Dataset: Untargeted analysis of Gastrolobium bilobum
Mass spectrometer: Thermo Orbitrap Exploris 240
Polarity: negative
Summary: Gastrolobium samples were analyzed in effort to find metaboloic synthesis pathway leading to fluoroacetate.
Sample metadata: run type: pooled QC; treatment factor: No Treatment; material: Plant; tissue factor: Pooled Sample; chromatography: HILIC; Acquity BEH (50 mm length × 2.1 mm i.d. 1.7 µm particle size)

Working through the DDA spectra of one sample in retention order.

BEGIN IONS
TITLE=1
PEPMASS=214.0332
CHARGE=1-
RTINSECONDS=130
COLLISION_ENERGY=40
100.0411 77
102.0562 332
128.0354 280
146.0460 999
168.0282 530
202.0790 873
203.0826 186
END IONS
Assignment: The ion is C6H9NNaO6-. This ion alone may not settle the call. Confidence 0.96.
Assigned peaks: 168.0282: C5H7NNaO4-; 146.0460: C5H8NO4-; 128.0354: C5H6NO3-; 102.0562: C4H8NO2-; 100.0411: C4H6NO2-

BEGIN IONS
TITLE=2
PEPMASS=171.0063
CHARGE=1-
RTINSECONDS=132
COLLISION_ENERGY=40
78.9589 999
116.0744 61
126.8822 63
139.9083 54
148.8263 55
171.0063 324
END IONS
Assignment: Ion C3H8O6P-, likely [M-H]- of C3H9O6P; structure open. Confidence 0.98.
Assigned peaks: 171.0063: C3H8O6P- (precursor); 78.9589: O3P-
Ranked candidates for C3H9O6P [M-H]-: Glycerol 3-phosphate, O=P(O)(O)OCC(O)CO, p=0.34; Glycerol 2-phosphate, O=P(O)(O)OC(CO)CO, p=0.05; other, p=0.61

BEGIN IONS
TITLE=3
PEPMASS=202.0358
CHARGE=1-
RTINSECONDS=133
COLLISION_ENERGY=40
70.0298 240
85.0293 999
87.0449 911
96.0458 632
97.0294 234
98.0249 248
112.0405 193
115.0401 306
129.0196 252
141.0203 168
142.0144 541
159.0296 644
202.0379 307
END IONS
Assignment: The ion is C7H8NO6-. Confidence 0.99.
Assigned peaks: 202.0379: C7H8NO6- (precursor); 159.0296: C6H7O5-; 142.0144: C5H4NO4-; 141.0203: C6H5O4-; 129.0196: C5H5O4-; 115.0401: C5H7O3-; 112.0405: C5H6NO2-; 98.0249: C4H4NO2-; 97.0294: C5H5O2-; 96.0458: C5H6NO-; 87.0449: C4H7O2-; 85.0293: C4H5O2-; 70.0298: C3H4NO-

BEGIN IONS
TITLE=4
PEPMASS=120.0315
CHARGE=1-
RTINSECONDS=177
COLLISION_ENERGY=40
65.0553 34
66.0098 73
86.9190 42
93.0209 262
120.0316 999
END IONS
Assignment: Ion C4H2N5-, likely [M-H]- of C4H3N5; structure open. Confidence 0.95.
Ranked candidates for C4H3N5 [M-H]-: 2H-triazolo[4,5-d]pyrimidine, c1ncc2n[nH]nc2n1, p=0.15; 6-amino-1,2,4-triazine-3-carbonitrile, N#Cc1ncc(N)nn1, p=0.04; other, p=0.81
